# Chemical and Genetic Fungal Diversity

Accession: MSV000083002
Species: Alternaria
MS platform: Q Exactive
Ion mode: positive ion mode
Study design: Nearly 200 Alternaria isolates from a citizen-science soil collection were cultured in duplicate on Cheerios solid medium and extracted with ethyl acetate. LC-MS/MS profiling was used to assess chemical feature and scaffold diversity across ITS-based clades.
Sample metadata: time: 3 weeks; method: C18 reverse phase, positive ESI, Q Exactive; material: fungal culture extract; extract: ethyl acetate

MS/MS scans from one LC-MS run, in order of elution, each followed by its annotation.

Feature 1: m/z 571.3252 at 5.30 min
[69.0334, 8] "C4H5O+";[81.0333, 16] "C5H5O+";[81.0697, 9] "C6H9+";[93.0697, 9] "C7H9+";[95.0853, 14] "C7H11+";[107.0853, 14] "C8H11+";[109.0282, 20] "C6H5O2+";[109.1010, 11] "C8H13+";[119.0852, 9] "C9H11+";[121.1009, 10];[127.0387, 45] "C6H7O3+";[133.1009, 8];[135.1165, 16] "C10H15+";[147.1164, 9] "C11H15+";[161.1320, 8] "C12H17+";[163.1476, 10] "C12H19+";[187.0597, 24] "C8H11O5+";[201.1632, 8] "C15H21+";[213.1268, 20] "C15H17O+";[231.1373, 8] "C15H19O2+";[349.2515, 55] "C25H33O+";[350.2547, 8];[367.2619, 100] "C25H35O2+";[368.2658, 16];[385.2726, 61] "C25H37O3+";[386.2759, 9];[553.3150, 8] "C33H45O7+ (H2O lost)";[571.3259, 10] "C33H47O8+ precursor"
Call: Ion formula probably C33H47O8+.

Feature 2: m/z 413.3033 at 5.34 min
[69.0698, 14];[81.0697, 9] "C6H9+";[85.0646, 35];[93.0697, 5] "C7H9+";[95.0852, 5] "C7H11+";[107.0853, 10] "C8H11+";[109.1010, 12] "C8H13+";[121.1009, 16];[131.0852, 6] "C10H11+";[133.1009, 10];[145.1008, 9] "C11H13+";[147.1164, 13] "C11H15+";[157.1008, 24] "C12H13+";[159.1164, 15] "C12H15+";[163.1112, 9];[171.1164, 9] "C13H15+";[175.1113, 7] "C12H15O+";[197.1320, 6] "C15H17+";[251.1788, 74] "C19H23+";[252.1825, 11];[253.1945, 71] "C19H25+";[254.1979, 11];[269.1895, 10] "C19H25O+";[271.2050, 100] "C19H27O+";[272.2083, 13];[281.2257, 5] "C21H29+";[395.2935, 11];[413.3045, 29] "C27H41O3+ precursor"
Call: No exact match. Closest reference: diosgenin, CC1CCC2(OC1)OC1CC3C4CC=C5CC(O)CCC5(C)C4CCC3(C)C1C2C ([M+H]+ 415.3207), shifted by -2.0157 (-H2). So [M+H]+ of C27H40O3. The link is tentative.

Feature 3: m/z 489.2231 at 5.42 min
[69.0698, 1];[71.0491, 1];[71.0854, 1];[81.0697, 2];[83.0853, 1];[95.0853, 2];[107.0854, 1];[109.1009, 1];[121.1010, 2];[123.1165, 2];[135.1164, 1];[161.0204, 2];[163.0361, 8] "C7H8NaO3+";[349.1766, 5] "C21H26NaO3+";[351.1920, 100] "C21H28NaO3+";[352.1954, 13];[392.2189, 1];[453.2612, 1];[471.2702, 3];[489.2228, 39] "C28H34NaO6+ precursor"
Call: Ion C28H34NaO6+, likely [M+Na]+ of C28H34O6; structure open.

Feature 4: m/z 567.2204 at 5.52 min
[69.0698, 16] "C5H9+";[81.0697, 36] "C6H9+";[95.0852, 12] "C7H11+";[99.0803, 23] "C6H11O+";[111.0802, 13] "C7H11O+";[231.1008, 20] "C14H15O3+";[243.1000, 17];[259.0960, 17] "C15H15O4+";[287.0905, 16] "C16H15O5+";[349.1064, 12] "C21H17O5+";[365.1378, 18] "C22H21O5+";[377.1004, 12] "C22H17O6+";[393.1316, 33] "C23H21O6+";[395.1079, 24];[411.1434, 13] "C23H23O7+";[443.1844, 18] "C28H27O5+";[447.1881, 15];[455.1316, 22] "C24H23O9+";[461.1946, 41] "C28H29O6+";[471.1776, 27] "C29H27O6+ (C2H8O4 lost)";[479.2047, 43] "C28H31O7+ (C3H4O3 lost)";[489.1892, 90] "C29H29O7+ (C2H6O3 lost)";[490.1939, 16];[507.1995, 100] "C29H31O8+ (C2H4O2 lost)";[508.2025, 17];[525.2043, 55];[527.2582, 30];[567.2257, 19] "C31H35O10+ precursor"
Call: The ion is C31H35O10+.

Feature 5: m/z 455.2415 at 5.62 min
[81.0711, 8];[95.0866, 8];[107.0853, 10] "C8H11+";[109.0646, 7] "C7H9O+";[109.1010, 7] "C8H13+";[121.1009, 14];[123.1165, 11] "C9H15+";[133.1009, 9];[139.0387, 16] "C7H7O3+";[141.0544, 8] "C7H9O3+";[153.0542, 8] "C8H9O3+";[175.1112, 6] "C12H15O+";[177.0542, 10] "C10H9O3+";[179.0700, 13] "C10H11O3+";[193.0856, 100] "C11H13O3+";[194.0890, 7];[221.1157, 6];[227.1425, 9] "C16H19O+";[245.1531, 11] "C16H21O2+";[253.1945, 7] "C19H25+";[255.1372, 7] "C17H19O2+";[259.1322, 30] "C16H19O3+";[263.1637, 30] "C16H23O3+";[273.1478, 7] "C17H21O3+";[315.1906, 8];[399.1790, 16] "C23H27O6+ (C4H8 lost)";[409.2731, 9];[437.2570, 11]
Call: The ion is C27H35O6+.

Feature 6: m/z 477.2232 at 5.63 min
[135.0801, 8] "C9H11O+";[149.0206, 1];[163.0362, 2];[173.0956, 2];[209.1167, 10] "C12H17O3+";[215.0673, 2];[281.1142, 4] "C16H18NaO3+";[337.1764, 71] "C20H26NaO3+";[338.1798, 8];[351.1921, 2];[421.1610, 3] "C23H26NaO6+ (C4H8 lost)";[477.2225, 100] "C27H34NaO6+ precursor"
Call: The ion is C27H34NaO6+. This ion alone may not settle the call.

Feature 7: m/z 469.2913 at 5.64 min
[69.0684, 2];[81.0682, 4];[83.0086, 2];[83.0837, 1];[93.0680, 3];[95.0836, 4];[97.0629, 2];[105.0678, 2];[107.0835, 4];[109.0991, 3];[119.0833, 3];[121.0990, 4];[123.1146, 3];[133.0989, 3];[135.1145, 3];[145.0987, 2];[147.1144, 2];[159.1165, 2];[161.1322, 2];[165.1270, 2];[191.1181, 2];[409.2703, 84] "C25H38NaO3+ (C2H4O2 lost)";[410.2735, 14];[426.2688, 4];[427.2720, 25];[428.2756, 5];[451.2476, 2];[469.2922, 100] "C27H42NaO5+ precursor"
Call: Ion C27H42NaO5+, likely [M+Na]+ of C27H42O5; structure open.

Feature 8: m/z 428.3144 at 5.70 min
[81.0689, 8] "C6H9+";[93.0697, 5] "C7H9+";[95.0853, 6] "C7H11+";[105.0696, 4] "C8H9+";[107.0853, 7] "C8H11+";[109.1009, 5] "C8H13+";[119.0853, 6] "C9H11+";[121.1009, 6];[123.1164, 3] "C9H15+";[133.1009, 4];[135.1165, 4] "C10H15+";[145.1008, 5] "C11H13+";[147.1165, 5] "C11H15+";[149.0957, 4] "C10H13O+";[157.1008, 4] "C12H13+";[159.1164, 5] "C12H15+";[161.1323, 3] "C12H17+";[173.1320, 3] "C13H17+";[175.1112, 3] "C12H15O+";[215.1428, 5] "C15H19O+";[267.1729, 3] "C19H23O+";[301.2151, 7] "C20H29O2+";[351.2672, 19] "C25H35O+ (C2H7NO2 lost)";[352.2707, 3];[369.2777, 49] "C25H37O2+ (C2H5NO lost)";[370.2812, 8];[410.3093, 3];[428.3152, 100] "C27H42NO3+ precursor"
Call: The ion is C27H42NO3+.

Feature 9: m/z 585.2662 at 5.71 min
[138.0521, 1] "C5H9NNaO2+";[194.0782, 2] "C8H13NNaO3+";[219.0734, 5] "C9H12N2NaO3+";[285.1199, 1] "C14H18N2NaO3+";[291.1306, 13] "C13H20N2NaO4+";[292.1337, 1];[320.1357, 2] "C17H19N3NaO2+";[366.1412, 13] "C18H21N3NaO4+";[367.1444, 1];[382.1363, 1] "C18H21N3NaO5+";[392.1933, 3] "C21H27N3NaO3+";[393.1964, 1];[410.2024, 1];[432.1883, 1];[438.1984, 13] "C22H29N3NaO5+";[439.2018, 2];[513.2082, 6] "C27H30N4NaO5+ (C4H8O lost)";[514.2112, 1];[529.2034, 1] "C27H30N4NaO6+ (C4H8 lost)";[543.2544, 2];[544.2569, 1];[557.2715, 2] "C30H38N4NaO5+ (CO lost)";[585.2660, 100] "C31H38N4NaO6+ precursor"
Call: Ion C31H38N4NaO6+, likely [M+Na]+ of C31H38N4O6; structure open.

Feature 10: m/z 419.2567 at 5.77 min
[69.0698, 7] "C5H9+";[71.0854, 17] "C5H11+";[81.0697, 13] "C6H9+";[83.0853, 10] "C6H11+";[93.0697, 9] "C7H9+";[95.0853, 15] "C7H11+";[107.0852, 12] "C8H11+";[109.1011, 8] "C8H13+";[119.0853, 56] "C9H11+";[120.0886, 42];[121.0919, 14];[121.1008, 9];[123.1166, 11] "C9H15+";[133.1010, 9];[135.1166, 8] "C10H15+";[145.1009, 44] "C11H13+";[159.1164, 9] "C12H15+";[161.1320, 9] "C12H17+";[173.1320, 7] "C13H17+";[187.0749, 14] "C12H11O2+";[215.1790, 37] "C16H23+";[253.1213, 9] "C17H17O2+";[305.1525, 15] "C21H21O2+";[321.1834, 12] "C22H25O2+ (C6H10O lost)";[331.1684, 15] "C23H23O2+ (C5H12O lost)";[349.1787, 13] "C23H25O3+ (C5H10 lost)";[401.2455, 17] "C28H33O2+ (H2O lost)";[419.2568, 100] "C28H35O3+ precursor"
Call: The ion is C28H35O3+.

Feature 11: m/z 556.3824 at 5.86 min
[58.0652, 4] "C3H8N+";[59.0730, 1];[60.0809, 2];[144.1015, 7] "C7H14NO2+";[162.1119, 3];[236.1485, 100] "C10H22NO5+";[237.1519, 6];[478.3512, 3];[496.3619, 8] "C28H50NO6+ (C2H4O2 lost)";[497.3655, 1];[514.3724, 1];[538.3721, 14] "C30H52NO7+ (H2O lost)";[539.3752, 3];[556.3821, 58] "C30H54NO8+ precursor"
Call: Ion formula probably C30H54NO8+. This ion alone may not settle the call.

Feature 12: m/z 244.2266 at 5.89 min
[57.0701, 8] "C4H9+";[62.0602, 100] "C2H8NO+";[67.0542, 2];[71.0491, 3];[71.0855, 5] "C5H11+";[81.0698, 3];[83.0854, 2];[85.1011, 4] "C6H13+";[95.0853, 7] "C7H11+";[105.0697, 4] "C8H9+";[109.1010, 5] "C8H13+";[119.0855, 3];[120.0800, 2];[123.1164, 2];[131.0855, 2];[133.1007, 2];[157.1008, 4];[161.1320, 2];[171.1169, 2];[173.1324, 2];[175.1479, 3];[183.1740, 3];[185.1325, 2];[187.1476, 2];[226.2159, 4];[227.1790, 3];[227.1996, 13] "C14H27O2+ (NH3 lost)";[244.2272, 21] "C14H30NO2+ precursor"
Call: N-acylethanolamine; NAE 12:0; C14H29NO2; [M+H]+. Branching and the place of the chain on the backbone are not determined.

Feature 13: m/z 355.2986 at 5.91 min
[69.0698, 11] "C5H9+";[81.0697, 33] "C6H9+";[93.0697, 22] "C7H9+";[95.0853, 40] "C7H11+";[103.0752, 17];[105.0697, 14] "C8H9+";[107.0853, 26] "C8H11+";[109.1010, 27] "C8H13+";[119.0853, 17] "C9H11+";[121.1009, 27];[123.1165, 23] "C9H15+";[133.1009, 19];[135.1166, 24] "C10H15+";[137.1322, 11] "C10H17+";[145.1009, 12] "C11H13+";[147.1165, 20] "C11H15+";[149.1322, 17] "C11H17+";[159.1165, 17] "C12H15+";[161.1321, 23] "C12H17+";[163.1477, 13] "C12H19+";[173.1321, 14] "C13H17+";[175.1478, 13] "C13H19+";[189.1635, 10] "C14H21+";[201.1634, 12] "C15H21+";[203.1791, 13] "C15H23+";[255.2101, 10] "C19H27+";[337.2883, 33] "C25H37+ (H2O lost)";[355.2989, 100] "C25H39O+ precursor"
Call: Level 3: related to the [M+H-H2O]+ ion of 7alpha-Hydroxycholesterol, CC(C)CCCC(C)C1CCC2C3C(O)C=C4CC(O)CCC4(C)C3CCC12C, with -C2H6 (-30.0470 Da). Ion formula C25H39O+. The link is tentative.

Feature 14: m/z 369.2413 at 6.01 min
[81.0697, 67] "C6H9+";[93.0697, 55] "C7H9+";[95.0853, 100] "C7H11+";[105.0697, 31] "C8H9+";[107.0853, 89] "C8H11+";[109.1010, 68] "C8H13+";[119.0853, 50] "C9H11+";[121.1009, 74];[123.1165, 28] "C9H15+";[133.1009, 49];[135.1166, 67] "C10H15+";[145.1009, 36] "C11H13+";[147.1165, 49] "C11H15+";[149.1322, 37] "C11H17+";[153.0542, 24];[159.1164, 41] "C12H15+";[161.1322, 38] "C12H17+";[163.1477, 35] "C12H19+";[173.1320, 29] "C13H17+";[201.1633, 33] "C15H21+";[215.1062, 46] "C14H15O2+";[215.1785, 26] "C16H23+";[227.1786, 25];[295.2408, 35];[323.2369, 25];[341.2463, 25];[351.2304, 94] "C24H31O2+ (H2O lost)";[369.2416, 75] "C24H33O3+ precursor"
Call: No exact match. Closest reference: terpestacin, CC1=CCC2(C)C(=O)C(O)=C(C(C)CO)C2CC=C(C)C(O)CCC(C)=CCC1 ([M+H-H2O]+ 385.2737), shifted by -16.0313 (-CH4). Ion formula C24H33O3+. The scaffold is a hypothesis.

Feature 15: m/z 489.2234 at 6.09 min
[69.0698, 1];[161.0205, 2];[163.0362, 19] "C7H8NaO3+";[349.1765, 6] "C21H26NaO3+";[351.1921, 100] "C21H28NaO3+";[352.1954, 13];[489.2236, 33] "C28H34NaO6+ precursor"
Call: Ion C28H34NaO6+, likely [M+Na]+ of C28H34O6; structure open.

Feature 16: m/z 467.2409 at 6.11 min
[81.0697, 9] "C6H9+";[95.0854, 9] "C7H11+";[107.0853, 8] "C8H11+";[109.1010, 29] "C8H13+";[119.0853, 8] "C9H11+";[121.1009, 9];[123.0437, 10] "C7H7O2+";[133.1010, 12];[139.0387, 100] "C7H7O3+";[141.0543, 11] "C7H9O3+";[145.1008, 9] "C11H13+";[147.1165, 12] "C11H15+";[153.0543, 20] "C8H9O3+";[187.1477, 7] "C14H19+";[189.1635, 23] "C14H21+";[201.1634, 11] "C15H21+";[221.1165, 23] "C13H17O3+";[245.1163, 10] "C15H17O3+";[247.1324, 35] "C15H19O3+";[271.1320, 8] "C17H19O3+";[285.1483, 8] "C18H21O3+";[293.1891, 11] "C21H25O+";[311.1997, 14] "C21H27O2+";[327.1946, 35] "C21H27O3+";[329.2104, 63] "C21H29O3+";[330.2142, 8];[341.2106, 9] "C22H29O3+";[467.2354, 17]
Call: Ion formula probably C28H35O6+.

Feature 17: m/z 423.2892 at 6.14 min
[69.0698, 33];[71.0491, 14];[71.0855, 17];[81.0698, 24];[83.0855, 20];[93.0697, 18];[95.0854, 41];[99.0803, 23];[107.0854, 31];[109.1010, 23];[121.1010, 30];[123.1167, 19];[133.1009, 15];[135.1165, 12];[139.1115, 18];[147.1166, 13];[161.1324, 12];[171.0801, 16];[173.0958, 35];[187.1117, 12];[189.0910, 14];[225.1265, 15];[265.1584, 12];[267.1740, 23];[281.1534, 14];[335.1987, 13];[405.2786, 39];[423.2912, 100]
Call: Unknown.

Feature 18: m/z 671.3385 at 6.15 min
[159.0415, 1];[355.2149, 2];[373.2247, 2];[395.1297, 1];[407.2544, 6] "C25H36NaO3+";[583.3221, 2];[611.3168, 100] "C33H48NaO9+ (C2H4O2 lost)";[612.3200, 22];[671.3379, 18] "C35H52NaO11+ precursor"
Call: Ion C35H52NaO11+, likely [M+Na]+ of C35H52O11; structure open. Class: Prenol lipids.

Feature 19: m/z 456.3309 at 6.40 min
[56.0497, 58] "C3H6N+";[67.0542, 6] "C5H7+";[69.0698, 5] "C5H9+";[74.0599, 6] "C3H8NO+";[81.0697, 9] "C6H9+";[83.0853, 5] "C6H11+";[93.0697, 3];[95.0853, 8] "C7H11+";[102.0547, 28] "C4H8NO2+";[107.0853, 3];[109.1009, 4];[114.0547, 3];[119.0852, 3];[121.1010, 2];[123.1165, 3];[130.0860, 4];[148.0964, 33] "C6H14NO3+";[158.0808, 16] "C7H12NO3+";[176.0914, 7] "C7H14NO4+";[194.1019, 100] "C7H16NO5+";[195.1053, 4];[314.2765, 4];[318.2778, 3];[337.2728, 15] "C21H37O3+";[364.2836, 33] "C22H38NO3+ (C3H8O3 lost)";[365.2867, 4];[438.3205, 6] "C25H44NO5+ (H2O lost)";[456.3313, 39] "C25H46NO6+ precursor"
Call: Ion C25H46NO6+, likely [M+H]+ of C25H45NO6; structure open.

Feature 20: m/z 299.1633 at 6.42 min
[57.0700, 7] "C4H9+";[67.0542, 7] "C5H7+";[69.0698, 6] "C5H9+";[71.0854, 6] "C5H11+";[79.0539, 6] "C6H7+";[81.0697, 27] "C6H9+";[93.0697, 10] "C7H9+";[95.0854, 16] "C7H11+";[107.0852, 12] "C8H11+";[109.0646, 40] "C7H9O+";[109.1008, 8] "C8H13+";[133.1010, 7];[137.0595, 100] "C8H9O2+";[138.0628, 6];[147.0800, 8] "C10H11O+";[161.0958, 13] "C11H13O+";[163.0751, 10] "C10H11O2+";[163.1108, 6] "C11H15O+";[187.0752, 11] "C12H11O2+";[189.0911, 7] "C12H13O2+";[205.0855, 29] "C12H13O3+ (C7H10 lost)";[253.1579, 12] "C18H21O+ (CH2O2 lost)";[259.0594, 8];[263.1424, 8] "C19H19O+ (2 H2O lost)";[271.1691, 10] "C18H23O2+ (CO lost)";[281.1528, 29] "C19H21O2+ (H2O lost)";[282.2787, 7];[299.1636, 55] "C19H23O3+ precursor"
Call: The ion is C19H23O3+.

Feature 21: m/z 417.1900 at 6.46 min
[55.0181, 32] "C3H3O+";[55.0545, 6] "C4H7+";[69.0334, 12] "C4H5O+";[69.0698, 7] "C5H9+";[83.0490, 4];[83.0853, 5] "C6H11+";[89.0596, 4] "C4H9O2+";[93.0697, 5] "C7H9+";[111.0802, 100] "C7H11O+";[112.0835, 5];[119.0854, 7] "C9H11+";[139.0388, 4];[229.0854, 4];[233.0803, 5] "C13H13O4+";[257.0801, 3];[275.0911, 8] "C15H15O5+";[285.1116, 8] "C17H17O4+";[289.1066, 9] "C16H17O5+";[299.0908, 33] "C17H15O5+";[300.0944, 3];[307.1166, 13] "C16H19O6+";[311.0912, 3];[317.1013, 16] "C17H17O6+";[339.1583, 4];[367.1530, 19] "C22H23O5+ (CH6O2 lost)";[385.1636, 33] "C22H25O6+ (CH4O lost)";[386.1671, 5];[417.1884, 7] "C23H29O7+ precursor"
Call: Ion C23H29O7+, likely [M+H]+ of C23H28O7; structure open.

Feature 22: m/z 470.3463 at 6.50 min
[55.0544, 4] "C4H7+";[67.0542, 5] "C5H7+";[69.0698, 10] "C5H9+";[70.0651, 64] "C4H8N+";[71.0491, 4] "C4H7O+";[81.0697, 9] "C6H9+";[83.0852, 5] "C6H11+";[88.0391, 5] "C3H6NO2+";[88.0753, 3];[93.0697, 3];[95.0853, 8] "C7H11+";[97.1010, 9] "C7H13+";[107.0852, 4] "C8H11+";[109.1008, 3];[116.0703, 40] "C5H10NO2+";[121.1010, 4];[123.1166, 4];[144.1017, 3];[162.1121, 33] "C7H16NO3+";[172.0963, 7] "C8H14NO3+";[203.1062, 6] "C13H15O2+";[208.1175, 100] "C8H18NO5+";[209.1200, 4];[300.1945, 4];[337.2727, 10] "C21H37O3+";[378.2992, 7] "C23H40NO3+ (C3H8O3 lost)";[424.3400, 4];[470.3463, 81] "C26H48NO6+ precursor"
Call: The ion is C26H48NO6+.
